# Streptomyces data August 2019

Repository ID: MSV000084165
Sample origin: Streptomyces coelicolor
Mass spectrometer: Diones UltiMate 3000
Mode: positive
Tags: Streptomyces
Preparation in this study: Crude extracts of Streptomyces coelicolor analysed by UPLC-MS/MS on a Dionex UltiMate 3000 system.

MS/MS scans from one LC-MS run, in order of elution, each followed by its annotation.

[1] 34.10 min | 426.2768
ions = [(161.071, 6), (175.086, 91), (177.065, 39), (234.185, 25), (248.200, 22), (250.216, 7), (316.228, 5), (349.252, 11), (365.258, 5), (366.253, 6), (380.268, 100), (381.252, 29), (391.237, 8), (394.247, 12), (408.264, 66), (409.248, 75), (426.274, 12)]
Peaks explained: 409.248 C25H33N2O3+, 408.264 C25H34N3O2+, 380.268 C24H34N3O+, 175.086 C10H11N2O+. Ion formula C25H36N3O3+; adduct and structure open.

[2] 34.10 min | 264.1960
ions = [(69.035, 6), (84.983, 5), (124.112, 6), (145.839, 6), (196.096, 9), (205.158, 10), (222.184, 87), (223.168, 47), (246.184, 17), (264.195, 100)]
Peaks explained: 246.184 C16H24NO+, 223.168 C14H23O2+, 222.184 C14H24NO+, 205.158 C14H21O+. Ion formula C16H26NO2+; adduct and structure open.

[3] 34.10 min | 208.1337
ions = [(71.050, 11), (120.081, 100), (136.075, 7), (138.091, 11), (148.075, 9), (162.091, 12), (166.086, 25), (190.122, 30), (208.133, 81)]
Main product ions: 190.122 C12H16NO+, 120.081 C8H10N+. Ion formula C12H18NO2+; adduct and structure open.

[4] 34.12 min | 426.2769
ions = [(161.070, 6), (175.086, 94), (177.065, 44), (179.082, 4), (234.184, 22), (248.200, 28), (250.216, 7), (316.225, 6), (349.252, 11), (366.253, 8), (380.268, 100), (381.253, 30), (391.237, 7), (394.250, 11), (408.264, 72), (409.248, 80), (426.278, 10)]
Peaks explained: 409.248 C25H33N2O3+, 380.268 C24H34N3O+, 175.086 C10H11N2O+. Ion formula C25H36N3O3+; adduct and structure open.

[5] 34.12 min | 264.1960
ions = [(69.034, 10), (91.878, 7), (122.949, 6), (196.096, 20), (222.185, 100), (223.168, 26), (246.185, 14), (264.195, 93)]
Ion C16H26NO2+, likely [M+H]+ of C16H25NO2; structure open.

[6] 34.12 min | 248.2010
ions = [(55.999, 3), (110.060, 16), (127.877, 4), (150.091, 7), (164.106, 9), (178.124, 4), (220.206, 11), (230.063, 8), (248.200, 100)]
Assigned ions: 220.206 C15H26N+, 178.124 C11H16NO+, 164.106 C10H14NO+, 150.091 C9H12NO+, 110.060 C6H8NO+. Ion formula C16H26NO+; adduct and structure open.
Ranked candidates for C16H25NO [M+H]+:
CCCCCC=CCCCNc1ccc(O)cc1 0.24
CCCCCCCCCC=Cc1ccc(C=O)[nH]1 (in silico) 0.04
other 0.72

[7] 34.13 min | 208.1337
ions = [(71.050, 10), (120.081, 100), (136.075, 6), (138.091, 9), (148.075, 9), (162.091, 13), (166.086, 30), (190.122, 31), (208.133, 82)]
Fragment formulas: 190.122 C12H16NO+, 166.086 C9H12NO2+, 162.091 C10H12NO+, 138.091 C8H12NO+, 120.081 C8H10N+, 71.050 C4H7O+. Ion formula C12H18NO2+; adduct and structure open.

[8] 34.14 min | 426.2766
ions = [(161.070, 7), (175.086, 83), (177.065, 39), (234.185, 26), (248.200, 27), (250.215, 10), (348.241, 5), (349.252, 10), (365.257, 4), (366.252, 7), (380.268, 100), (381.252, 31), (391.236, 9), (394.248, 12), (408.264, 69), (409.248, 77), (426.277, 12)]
Ion formula C25H36N3O3+; adduct and structure open.

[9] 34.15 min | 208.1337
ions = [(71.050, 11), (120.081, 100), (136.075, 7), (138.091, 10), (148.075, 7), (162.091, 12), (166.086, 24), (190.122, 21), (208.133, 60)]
Fragments: 190.122 C12H16NO+, 166.086 C9H12NO2+, 120.081 C8H10N+. Ion formula C12H18NO2+; adduct and structure open.

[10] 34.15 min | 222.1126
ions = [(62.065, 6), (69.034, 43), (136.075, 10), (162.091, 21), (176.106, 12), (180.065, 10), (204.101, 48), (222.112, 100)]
Fragment formulas: 204.101 C12H14NO2+, 69.034 C4H5O+. Ion formula C12H16NO3+; adduct and structure open.

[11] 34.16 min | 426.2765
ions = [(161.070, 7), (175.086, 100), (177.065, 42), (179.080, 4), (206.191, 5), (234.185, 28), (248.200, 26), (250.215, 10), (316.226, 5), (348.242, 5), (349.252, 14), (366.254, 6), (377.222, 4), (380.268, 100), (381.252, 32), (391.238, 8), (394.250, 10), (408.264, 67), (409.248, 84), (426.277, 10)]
Fragments: 409.248 C25H33N2O3+, 408.264 C25H34N3O2+, 381.252 C24H33N2O2+, 380.268 C24H34N3O+, 177.065 C9H9N2O2+, 175.086 C10H11N2O+. Ion formula C25H36N3O3+; adduct and structure open.

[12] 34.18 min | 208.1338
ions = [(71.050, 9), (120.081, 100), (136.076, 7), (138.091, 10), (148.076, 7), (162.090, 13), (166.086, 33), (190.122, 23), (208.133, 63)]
Fragment formulas: 190.122 C12H16NO+, 166.086 C9H12NO2+, 162.090 C10H12NO+, 120.081 C8H10N+. Ion formula C12H18NO2+; adduct and structure open.

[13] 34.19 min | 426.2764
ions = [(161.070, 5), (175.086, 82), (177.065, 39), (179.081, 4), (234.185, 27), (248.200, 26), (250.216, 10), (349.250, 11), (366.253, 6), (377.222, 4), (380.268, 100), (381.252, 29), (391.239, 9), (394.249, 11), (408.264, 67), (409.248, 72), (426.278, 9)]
Fragment formulas: 409.248 C25H33N2O3+, 380.268 C24H34N3O+, 175.086 C10H11N2O+. Ion formula C25H36N3O3+; adduct and structure open.

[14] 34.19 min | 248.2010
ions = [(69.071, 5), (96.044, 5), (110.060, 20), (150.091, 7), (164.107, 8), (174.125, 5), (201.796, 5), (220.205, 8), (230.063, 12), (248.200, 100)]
Peaks explained: 220.205 C15H26N+, 164.107 C10H14NO+, 150.091 C9H12NO+, 110.060 C6H8NO+, 96.044 C5H6NO+, 69.071 C5H9+. Ion formula C16H26NO+; adduct and structure open.
Ranked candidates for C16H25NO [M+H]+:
CCCCCC=CCCCNc1ccc(O)cc1 0.24
CCCCCCCCCC=Cc1ccc(C=O)[nH]1 (in silico) 0.04
other 0.72

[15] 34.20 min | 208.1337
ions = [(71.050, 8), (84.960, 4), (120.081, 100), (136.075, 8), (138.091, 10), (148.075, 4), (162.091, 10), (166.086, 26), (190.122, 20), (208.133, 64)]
Ion formula C12H18NO2+; adduct and structure open.

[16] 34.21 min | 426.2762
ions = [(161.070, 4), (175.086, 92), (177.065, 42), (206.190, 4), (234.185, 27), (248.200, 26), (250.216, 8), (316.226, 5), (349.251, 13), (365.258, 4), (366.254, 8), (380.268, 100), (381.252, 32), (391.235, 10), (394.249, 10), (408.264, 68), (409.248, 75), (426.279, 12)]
Fragments: 409.248 C25H33N2O3+, 408.264 C25H34N3O2+, 380.268 C24H34N3O+, 175.086 C10H11N2O+. Ion formula C25H36N3O3+; adduct and structure open.

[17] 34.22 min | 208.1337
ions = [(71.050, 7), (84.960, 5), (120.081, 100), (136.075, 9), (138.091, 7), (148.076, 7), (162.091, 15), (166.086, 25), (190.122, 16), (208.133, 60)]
Main product ions: 190.122 C12H16NO+, 166.086 C9H12NO2+, 162.091 C10H12NO+, 120.081 C8H10N+. Ion formula C12H18NO2+; adduct and structure open.

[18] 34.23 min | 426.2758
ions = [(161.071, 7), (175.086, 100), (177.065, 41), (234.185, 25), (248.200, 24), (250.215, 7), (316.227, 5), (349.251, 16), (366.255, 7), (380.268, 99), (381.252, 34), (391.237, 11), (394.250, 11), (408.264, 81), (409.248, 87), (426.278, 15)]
Assigned ions: 409.248 C25H33N2O3+, 408.264 C25H34N3O2+, 380.268 C24H34N3O+, 175.086 C10H11N2O+. Ion formula C25H36N3O3+; adduct and structure open.

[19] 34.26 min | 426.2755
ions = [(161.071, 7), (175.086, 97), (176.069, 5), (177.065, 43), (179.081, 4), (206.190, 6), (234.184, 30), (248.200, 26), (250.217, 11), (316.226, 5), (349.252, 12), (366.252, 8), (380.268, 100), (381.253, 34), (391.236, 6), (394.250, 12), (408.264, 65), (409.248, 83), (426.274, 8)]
Fragments: 409.248 C25H33N2O3+, 380.268 C24H34N3O+, 175.086 C10H11N2O+. Ion formula C25H36N3O3+; adduct and structure open.

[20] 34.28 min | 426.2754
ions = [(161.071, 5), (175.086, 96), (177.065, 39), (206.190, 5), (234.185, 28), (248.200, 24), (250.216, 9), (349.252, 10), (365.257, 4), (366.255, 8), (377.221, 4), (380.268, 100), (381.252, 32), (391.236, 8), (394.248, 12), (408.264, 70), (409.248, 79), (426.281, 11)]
Main product ions: 409.248 C25H33N2O3+, 380.268 C24H34N3O+, 175.086 C10H11N2O+. Ion formula C25H36N3O3+; adduct and structure open.

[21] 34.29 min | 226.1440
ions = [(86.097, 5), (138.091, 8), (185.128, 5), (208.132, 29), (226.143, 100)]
Fragments: 208.132 C12H18NO2+, 138.091 C8H12NO+, 86.097 C5H12N+. Ion C12H20NO3+, likely [M+H]+ of C12H19NO3; structure open.

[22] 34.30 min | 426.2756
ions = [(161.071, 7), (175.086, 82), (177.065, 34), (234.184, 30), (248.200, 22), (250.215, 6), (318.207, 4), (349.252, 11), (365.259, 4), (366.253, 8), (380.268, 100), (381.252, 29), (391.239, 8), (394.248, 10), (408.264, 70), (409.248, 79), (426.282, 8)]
Assigned ions: 409.248 C25H33N2O3+, 380.268 C24H34N3O+, 175.086 C10H11N2O+. Ion formula C25H36N3O3+; adduct and structure open.

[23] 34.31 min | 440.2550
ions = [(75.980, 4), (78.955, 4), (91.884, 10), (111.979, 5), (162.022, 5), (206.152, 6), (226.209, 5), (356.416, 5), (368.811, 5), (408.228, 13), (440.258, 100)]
No annotation.

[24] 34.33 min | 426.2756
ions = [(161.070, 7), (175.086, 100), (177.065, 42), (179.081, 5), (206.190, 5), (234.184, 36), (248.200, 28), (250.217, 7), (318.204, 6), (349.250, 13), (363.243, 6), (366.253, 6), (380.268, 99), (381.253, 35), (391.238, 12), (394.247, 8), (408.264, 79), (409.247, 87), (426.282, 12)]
Peaks explained: 380.268 C24H34N3O+, 175.086 C10H11N2O+. Ion formula C25H36N3O3+; adduct and structure open.

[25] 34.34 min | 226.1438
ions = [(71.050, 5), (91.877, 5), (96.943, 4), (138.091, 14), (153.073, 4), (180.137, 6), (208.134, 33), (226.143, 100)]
Fragments: 208.134 C12H18NO2+, 180.137 C11H18NO+, 138.091 C8H12NO+, 71.050 C4H7O+. Ion C12H20NO3+, likely [M+H]+ of C12H19NO3; structure open.
